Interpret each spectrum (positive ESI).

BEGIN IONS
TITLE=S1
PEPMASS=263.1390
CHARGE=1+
202.1080 3
217.1341 11 C13H17N2O+ loss of CH2O2
218.1171 2
219.1494 3
230.1045 4
231.1133 3 C13H15N2O2+ loss of CH4O
245.0942 2
245.1285 71 C14H17N2O2+ loss of H2O
246.1118 2
263.1392 100 precursor
END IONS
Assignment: The ion is C14H19N2O3+. Estimated probability 1.00. RT = 186 s

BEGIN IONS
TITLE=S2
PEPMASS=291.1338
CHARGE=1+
124.0760 2
202.1221 6 C13H16NO+ loss of C2H3NO3
231.1129 60 C13H15N2O2+ loss of C2H4O2
245.1287 11 C14H17N2O2+ loss of CH2O2
246.1125 4 C14H16NO3+ loss of CH3NO
247.1429 2
255.1120 3 C15H15N2O2+ loss of 2 H2O
259.1080 37 C14H15N2O3+ loss of CH4O
259.1411 2
263.1400 2
273.1236 26 C15H17N2O3+ loss of H2O
273.1598 13
274.1081 5 C15H16NO4+ loss of NH3
291.1341 100 precursor
END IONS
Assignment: The ion is C15H19N2O4+. Estimated probability 1.00. RT = 189 s

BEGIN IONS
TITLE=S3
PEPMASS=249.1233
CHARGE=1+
146.0602 2 C9H8NO+
152.0711 1
161.0961 1
176.0703 1
176.1070 3 C11H14NO+ loss of C2H3NO2
185.1073 3 C12H13N2+ loss of CH2O2 + H2O
189.1030 4 C11H13N2O+ loss of C2H4O2
190.0866 2 C11H12NO2+ loss of C2H5NO
203.1186 6 C12H15N2O+ loss of CH2O2
204.1018 6 C12H14NO2+ loss of CH3NO
205.1334 7 C12H17N2O+ loss of CO2
207.1134 1
217.0979 8 C12H13N2O2+ loss of CH4O
221.1283 3 C12H17N2O2+ loss of CO
231.1131 41 C13H15N2O2+ loss of H2O
231.1487 9
232.0976 6 C13H14NO3+ loss of NH3
249.1235 100 precursor
END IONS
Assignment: The ion is C13H17N2O3+. Estimated probability 1.00. RT = 186 s

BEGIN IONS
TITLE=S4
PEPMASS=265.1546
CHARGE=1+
105.0703 1
121.1011 2 C9H13+
124.0758 3 C7H10NO+
131.0851 1
133.1010 1
136.0758 2 C8H10NO+
138.0550 2 C7H8NO2+
138.0916 2 C8H12NO+
142.0857 2
162.0915 6 C10H12NO+
164.1066 3 C10H14NO+
176.1069 3 C11H14NO+ loss of C3H7NO2
177.1390 3 C11H17N2+ loss of C3H4O3
178.0861 2 C10H12NO2+ loss of C4H9NO
192.1017 3 C11H14NO2+ loss of C3H7NO
201.1390 2 C13H17N2+ loss of CH2O2 + H2O
202.1226 2 C13H16NO+ loss of CH5NO2
203.1544 2 C13H19N2+ loss of CH2O3
204.1383 4 C13H18NO+ loss of CH3NO2
205.0973 2 C11H13N2O2+ loss of C3H8O
219.1133 2 C12H15N2O2+ loss of C2H6O
219.1499 8 C13H19N2O+ loss of CH2O2
220.0957 3
220.1335 2 C13H18NO2+ loss of CH3NO
221.1293 2 C12H17N2O2+ loss of C2H4O
229.1344 9 C14H17N2O+ loss of 2 H2O
230.1179 2 C14H16NO2+ loss of H2O + NH3
233.0919 2
233.1286 2 C13H17N2O2+ loss of CH4O
247.1096 7
247.1439 42 C14H19N2O2+ loss of H2O
248.0904 3
248.1273 3 C14H18NO3+ loss of NH3
265.1550 100 precursor
END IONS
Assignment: The ion is C14H21N2O3+. Estimated probability 1.00. RT = 190 s

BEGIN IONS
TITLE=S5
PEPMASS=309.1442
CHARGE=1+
109.0648 2 C7H9O+
124.0755 7 C7H10NO+
133.1005 2 C10H13+
134.0602 2 C8H8NO+
136.0757 2 C8H10NO+
140.0708 3 C7H10NO2+
152.0707 4 C8H10NO2+
154.0865 5 C8H12NO2+
159.0798 2 C11H11O+
160.0760 5 C10H10NO+
162.0910 4 C10H12NO+
175.1119 2 C12H15O+
176.1072 2 C11H14NO+
202.1225 7 C13H16NO+
207.1142 2
208.0961 2 C11H14NO3+
218.1174 5 C13H16NO2+ loss of C2H5NO3
220.1337 2 C13H18NO2+ loss of C2H3NO3
230.1176 9 C14H16NO2+ loss of CH5NO3
233.1270 2
246.1115 8 C14H16NO3+ loss of CH5NO2
247.1443 11 C14H19N2O2+ loss of CH2O3
248.1284 6 C14H18NO3+ loss of CH3NO2
249.1216 2
263.1393 9 C14H19N2O3+ loss of CH2O2
264.1237 5 C14H18NO4+ loss of CH3NO
265.1540 15 C14H21N2O3+ loss of CO2
273.1229 8 C15H17N2O3+ loss of 2 H2O
273.1511 2
274.1077 7 C15H16NO4+ loss of H2O + NH3
277.1198 4
291.0982 3
291.1337 38 C15H19N2O4+ loss of H2O
291.1711 7
292.1156 11
309.1441 100 precursor
END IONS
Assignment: The ion is C15H21N2O5+. Estimated probability 0.99. RT = 185 s

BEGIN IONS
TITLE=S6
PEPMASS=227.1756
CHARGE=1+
83.0856 4 C6H11+
100.1120 100 C6H14N+
209.1648 30 C12H21N2O+ loss of H2O
227.1754 43 precursor
END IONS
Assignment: The ion is C12H23N2O2+. Estimated probability 1.00. RT = 187 s

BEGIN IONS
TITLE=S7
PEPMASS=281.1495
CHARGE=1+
109.0647 1 C7H9O+
119.0856 2 C9H11+
124.0757 4 C7H10NO+
133.1012 3 C10H13+
135.0804 1 C9H11O+
138.0548 4 C7H8NO2+
138.0915 4 C8H12NO+
147.1166 3 C11H15+
150.0909 1 C9H12NO+
151.0750 1 C9H11O2+
152.0710 3 C8H10NO2+
157.1014 2 C12H13+
161.0961 2 C11H13O+
162.0916 3 C10H12NO+
175.1118 2 C12H15O+
176.1071 5 C11H14NO+
177.0914 2 C11H13O2+
180.1012 2 C10H14NO2+
190.0860 3 C11H12NO2+ loss of C3H9NO2
190.1227 2 C12H16NO+ loss of C2H5NO3
192.1016 2 C11H14NO2+ loss of C3H7NO2
194.1181 1 C11H16NO2+ loss of C3H5NO2
204.1023 2 C12H14NO2+ loss of C2H7NO2
218.1177 6 C13H16NO2+ loss of CH5NO2
220.1330 4 C13H18NO2+ loss of CH3NO2
221.1307 2
235.1452 6
236.1280 10 C13H18NO3+ loss of CH3NO
245.1252 4
246.1126 5 C14H16NO3+ loss of H2O + NH3
249.1233 3 C13H17N2O3+ loss of CH4O
263.1055 2
263.1392 30 C14H19N2O3+ loss of H2O
263.1721 1
264.1225 20 C14H18NO4+ loss of NH3
281.1497 100 precursor
END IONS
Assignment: Ion formula probably C14H21N2O4+. Estimated probability 0.89. RT = 190 s

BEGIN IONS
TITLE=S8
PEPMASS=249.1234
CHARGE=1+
110.0601 3 C6H8NO+
124.0757 1
138.0916 3 C8H12NO+
146.0602 4 C9H8NO+
147.0804 1
159.0920 3 C10H11N2+ loss of C3H6O3
160.0757 16 C10H10NO+ loss of C3H7NO2
161.0960 3 C11H13O+ loss of C2H4N2O2
162.0913 10 C10H12NO+ loss of C3H5NO2
172.0754 2 C11H10NO+ loss of C2H7NO2
177.1023 15 C10H13N2O+ loss of C3H4O2
185.1074 3 C12H13N2+ loss of CH2O2 + H2O
186.0915 3 C12H12NO+ loss of CH5NO2
188.1079 2 C12H14NO+ loss of CH3NO2
189.1033 6
203.1198 6
204.1014 8 C12H14NO2+ loss of CH3NO
205.1344 5 C12H17N2O+ loss of CO2
207.1136 1
213.1029 2 C13H13N2O+ loss of 2 H2O
217.0975 1
219.1485 2
221.1290 6 C12H17N2O2+ loss of CO
231.0772 2
231.1132 39 C13H15N2O2+ loss of H2O
231.1479 5
232.0968 4 C13H14NO3+ loss of NH3
249.1235 100 precursor
END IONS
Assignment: The ion is C13H17N2O3+. Estimated probability 1.00. RT = 195 s

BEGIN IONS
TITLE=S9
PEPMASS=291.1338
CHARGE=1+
110.0600 1 C6H8NO+
121.0645 4 C8H9O+
124.0758 6 C7H10NO+
133.1015 1 C10H13+
136.0760 2 C8H10NO+
138.0913 2 C8H12NO+
140.0708 1 C7H10NO2+
148.0760 2 C9H10NO+
150.0547 6 C8H8NO2+
152.0703 1 C8H10NO2+
160.0756 2 C10H10NO+
162.0914 3 C10H12NO+
168.0654 2 C8H10NO3+
200.1071 1 C13H14NO+ loss of C2H5NO3
202.0861 2 C12H12NO2+ loss of C3H7NO2
202.1226 3 C13H16NO+ loss of C2H3NO3
204.1021 2 C12H14NO2+ loss of C3H5NO2
205.0970 2 C11H13N2O2+ loss of C4H6O2
217.0989 1
218.1176 2 C13H16NO2+ loss of C2H3NO2
228.1022 5 C14H14NO2+ loss of CH5NO2
229.1335 1 C14H17N2O+ loss of CH2O3
230.1182 4 C14H16NO2+ loss of CH3NO2
245.1302 6
245.1650 1
246.1124 6 C14H16NO3+ loss of CH3NO
247.1430 1
248.1274 1 C14H18NO3+ loss of HNCO
255.1125 3 C15H15N2O2+ loss of 2 H2O
256.0966 3 C15H14NO3+ loss of H2O + NH3
263.1389 1 C14H19N2O3+ loss of CO
273.0899 1
273.1228 15 C15H17N2O3+ loss of H2O
273.1595 9
274.1064 13 C15H16NO4+ loss of NH3
291.1339 100 precursor
END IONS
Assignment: The ion is C15H19N2O4+. Estimated probability 1.00. RT = 196 s

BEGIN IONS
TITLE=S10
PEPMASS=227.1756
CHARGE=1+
83.0856 4
100.1120 100 C6H14N+
209.1648 32 C12H21N2O+ loss of H2O
227.1753 48 precursor
END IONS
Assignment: The ion is C12H23N2O2+. Estimated probability 1.00. RT = 193 s

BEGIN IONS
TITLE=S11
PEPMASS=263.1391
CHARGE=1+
86.0966 10 C5H12N+
116.0707 2
120.0809 2
150.0492 4
201.1390 5 C13H17N2+ loss of CH2O3
202.1102 2
203.1179 2
217.1342 7 C13H17N2O+ loss of CH2O2
218.1183 3 C13H16NO2+ loss of CH3NO
227.1179 3 C14H15N2O+ loss of 2 H2O
230.1052 2
231.1123 4 C13H15N2O2+ loss of CH4O
245.0899 2
245.1286 59 C14H17N2O2+ loss of H2O
246.1121 2 C14H16NO3+ loss of NH3
263.1375 100 precursor
END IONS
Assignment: The ion is C14H19N2O3+. Estimated probability 1.00. RT = 192 s

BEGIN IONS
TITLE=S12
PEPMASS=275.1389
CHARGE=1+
147.0919 3 C9H11N2+
177.0654 3 C9H9N2O2+ loss of C6H10O
191.0820 7 C10H11N2O2+ loss of C5H8O
212.1072 5 C14H14NO+ loss of CH5NO2
229.1339 7 C14H17N2O+ loss of CH2O2
230.1172 4 C14H16NO2+ loss of CH3NO
231.1130 1
233.1283 46 C13H17N2O2+ loss of C2H2O
233.1512 2
240.1014 6 C15H14NO2+ loss of H2O + NH3
243.1134 3 C14H15N2O2+ loss of CH4O
257.0919 8
257.1276 17 C15H17N2O2+ loss of H2O
275.1397 100 precursor
END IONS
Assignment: The ion is C15H19N2O3+. Estimated probability 0.99. RT = 188 s

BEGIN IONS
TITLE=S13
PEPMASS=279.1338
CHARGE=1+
105.0697 5 C8H9+
124.0764 5 C7H10NO+
145.1014 5 C11H13+
147.0916 100 C9H11N2+
149.0235 4 C8H5O3+
157.1015 4 C12H13+
159.1171 3
160.0756 3
171.1164 3
173.0957 6 C12H13O+
173.1326 5 C13H17+
188.0921 5 C8H14NO4+ loss of C6H5N
188.1074 4 C12H14NO+ loss of C2H5NO3
190.1227 4
203.1181 22 C12H15N2O+ loss of C2H4O3
215.1433 4
216.1016 6 C13H14NO2+ loss of CH5NO2
218.1180 6 C13H16NO2+ loss of CH3NO2
233.1294 7 C13H17N2O2+ loss of CH2O2
234.1115 8 C13H16NO3+ loss of CH3NO
243.1120 3
244.0961 4 C14H14NO3+ loss of H2O + NH3
247.1075 53 C13H15N2O3+ loss of CH4O
247.1460 4
261.1233 27 C14H17N2O3+ loss of H2O
261.1598 9
262.1067 9 C14H16NO4+ loss of NH3
279.1334 87 precursor
END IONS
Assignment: Likely formula C14H18N2O4 ([M+H]+, ion C14H19N2O4+). Estimated probability 0.78. RT = 198 s.
Candidates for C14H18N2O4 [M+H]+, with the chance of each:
0.13 alpha-ribazole, Cc1cc2ncn(C3OC(CO)C(O)C3O)c2cc1C
0.87 other

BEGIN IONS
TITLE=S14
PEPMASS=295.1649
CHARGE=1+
139.0753 4
250.1438 100 C14H20NO3+ loss of CH3NO
277.1176 6
277.1535 7
278.1379 28 C15H20NO4+ loss of NH3
295.1662 48 precursor
END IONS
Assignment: The ion is C15H23N2O4+. Estimated probability 0.99. RT = 194 s

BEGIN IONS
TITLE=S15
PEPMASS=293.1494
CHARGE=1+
83.0494 1 C5H7O+
110.0604 1 C6H8NO+
124.0757 4 C7H10NO+
136.0755 3 C8H10NO+
145.1013 1 C11H13+
147.0914 5 C9H11N2+
159.1163 2 C12H15+
162.0916 1 C10H12NO+
177.1019 3 C10H13N2O+
187.1119 2 C13H15O+
188.1070 1 C12H14NO+
201.1232 1 C9H17N2O3+ loss of C6H4O
202.1226 1 C13H16NO+ loss of C2H5NO3
204.1021 1 C12H14NO2+ loss of C3H7NO2
207.1136 4 C11H15N2O2+ loss of C4H6O2
215.1190 1
216.1016 1 C13H14NO2+ loss of C2H7NO2
228.0898 1
229.0987 1
229.1349 1
230.1190 4
231.1137 1 C13H15N2O2+ loss of C2H6O2
231.1492 1 C14H19N2O+ loss of CH2O3
233.1295 6
243.1129 2 C14H15N2O2+ loss of CH6O2
247.1065 1
247.1442 4 C14H19N2O2+ loss of CH2O2
248.1272 9 C14H18NO3+ loss of CH3NO
257.1274 6
258.1129 3 C15H16NO3+ loss of H2O + NH3
261.1226 3 C14H17N2O3+ loss of CH4O
275.1028 5
275.1384 22 C15H19N2O3+ loss of H2O
275.1704 1
276.1222 7 C15H18NO4+ loss of NH3
293.1498 100 precursor
END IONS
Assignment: The ion is C15H21N2O4+. Estimated probability 1.00. RT = 189 s.
Candidates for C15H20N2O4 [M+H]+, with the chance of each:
0.08 Bripiodionen, CC(C)C1OC(=C2C(=O)C(CC(N)=O)N=C2O)C=CC1C
0.04 Epiderstatin, CC1CC(C)C(O)=NC1=CC(=O)CC1CC(=O)N=C(O)C1
0.88 other

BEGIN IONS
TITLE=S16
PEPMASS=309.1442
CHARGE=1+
97.0647 2 C6H9O+
109.0651 4 C7H9O+
110.0600 4 C6H8NO+
119.0857 2 C9H11+
124.0756 8 C7H10NO+
136.0755 4 C8H10NO+
138.0913 4 C8H12NO+
152.0711 3 C8H10NO2+
164.0708 2 C9H10NO2+
168.1017 5 C9H14NO2+
175.1123 2 C12H15O+
176.1071 4 C11H14NO+
177.1020 2 C10H13N2O+
179.1187 2 C10H15N2O+
180.1020 14 C10H14NO2+
199.1113 4 C14H15O+
202.1234 5 C13H16NO+
218.1177 3 C13H16NO2+ loss of C2H5NO3
220.1336 3 C13H18NO2+ loss of C2H3NO3
230.1178 3 C14H16NO2+ loss of CH5NO3
245.1298 4
246.1127 7 C14H16NO3+ loss of CH5NO2
247.1086 2 C13H15N2O3+ loss of C2H6O2
247.1448 8 C14H19N2O2+ loss of CH2O3
249.1234 6 C13H17N2O3+ loss of C2H4O2
263.1390 8 C14H19N2O3+ loss of CH2O2
264.1233 6 C14H18NO4+ loss of CH3NO
265.1552 8 C14H21N2O3+ loss of CO2
273.1248 10
274.1068 6 C15H16NO4+ loss of H2O + NH3
277.1179 5 C14H17N2O4+ loss of CH4O
291.0987 2
291.1336 44 C15H19N2O4+ loss of H2O
291.1707 17
292.1162 19
309.1442 100 precursor
END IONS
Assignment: The ion is C15H21N2O5+. Estimated probability 0.99. RT = 191 s

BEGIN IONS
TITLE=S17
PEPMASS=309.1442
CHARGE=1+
124.0755 7 C7H10NO+
135.0806 3 C9H11O+
136.0754 3 C8H10NO+
138.0913 39 C8H12NO+
140.0710 5 C7H10NO2+
152.0708 3 C8H10NO2+
153.0545 7 C8H9O3+
155.0702 3 C8H11O3+
161.0961 3 C11H13O+
162.0914 3 C10H12NO+
175.1116 3 C12H15O+
176.1065 3 C11H14NO+
190.0855 3 C11H12NO2+
203.1056 2
218.0823 2
218.1176 4 C13H16NO2+ loss of C2H5NO3
220.1335 2 C13H18NO2+ loss of C2H3NO3
221.1299 10
222.1134 2 C12H16NO3+ loss of C3H5NO2
245.1297 3
246.1127 10 C14H16NO3+ loss of CH5NO2
247.1448 3 C14H19N2O2+ loss of CH2O3
248.1282 3 C14H18NO3+ loss of CH3NO2
249.1244 7 C13H17N2O3+ loss of C2H4O2
259.1074 2 C14H15N2O3+ loss of CH6O2
263.1399 8 C14H19N2O3+ loss of CH2O2
264.1213 9
273.1213 5
274.1070 4 C15H16NO4+ loss of H2O + NH3
277.1181 5 C14H17N2O4+ loss of CH4O
281.1500 2 C14H21N2O4+ loss of CO
291.0967 5
291.1335 34 C15H19N2O4+ loss of H2O
291.1696 11
292.1152 11
309.1438 100 precursor
END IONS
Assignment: The ion is C15H21N2O5+. Estimated probability 0.99. RT = 197 s

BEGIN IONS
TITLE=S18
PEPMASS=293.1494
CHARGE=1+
97.0648 1 C6H9O+
122.0596 1 C7H8NO+
124.0757 8 C7H10NO+
125.0596 1 C7H9O2+
126.0912 1 C7H12NO+
136.0757 4 C8H10NO+
138.0912 11 C8H12NO+
145.1010 1 C11H13+
147.0915 1 C9H11N2+
148.0751 1 C9H10NO+
150.0913 6 C9H12NO+
152.0707 10 C8H10NO2+
154.0862 3 C8H12NO2+
176.1069 1 C11H14NO+
187.1116 1 C13H15O+
188.1069 2 C12H14NO+
202.1228 1 C13H16NO+ loss of C2H5NO3
208.1206 1
227.1185 1 C14H15N2O+ loss of CH6O3
230.1174 3 C14H16NO2+ loss of CH5NO2
231.1491 11 C14H19N2O+ loss of CH2O3
233.0925 1 C12H13N2O3+ loss of C3H8O
233.1294 1 C13H17N2O2+ loss of C2H4O2
243.1132 5 C14H15N2O2+ loss of CH6O2
245.1282 1 C14H17N2O2+ loss of CH4O2
247.1444 4 C14H19N2O2+ loss of CH2O2
248.1284 3 C14H18NO3+ loss of CH3NO
249.1235 2 C13H17N2O3+ loss of C2H4O
257.1264 3
258.1111 3
261.1233 7 C14H17N2O3+ loss of CH4O
275.1029 5
275.1385 20 C15H19N2O3+ loss of H2O
276.0872 2
276.1234 4 C15H18NO4+ loss of NH3
293.1497 100 precursor
END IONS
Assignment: Likely formula C15H20N2O4 ([M+H]+, ion C15H21N2O4+). Estimated probability 0.71. RT = 195 s.
Candidates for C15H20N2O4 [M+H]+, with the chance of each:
0.11 Epiderstatin, CC1CC(C)C(O)=NC1=CC(=O)CC1CC(=O)N=C(O)C1
0.06 Bripiodionen, CC(C)C1OC(=C2C(=O)C(CC(N)=O)N=C2O)C=CC1C
0.83 other

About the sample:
Source given for the study: environmental samples
Mass spectrometer: Q Exactive
Method: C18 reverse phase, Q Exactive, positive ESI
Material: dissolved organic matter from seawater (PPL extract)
Extract: solid phase extraction (PPL), methanol
Project: Lab ETNP 2017 and 2018
Keywords: DOM, marine metabolomes
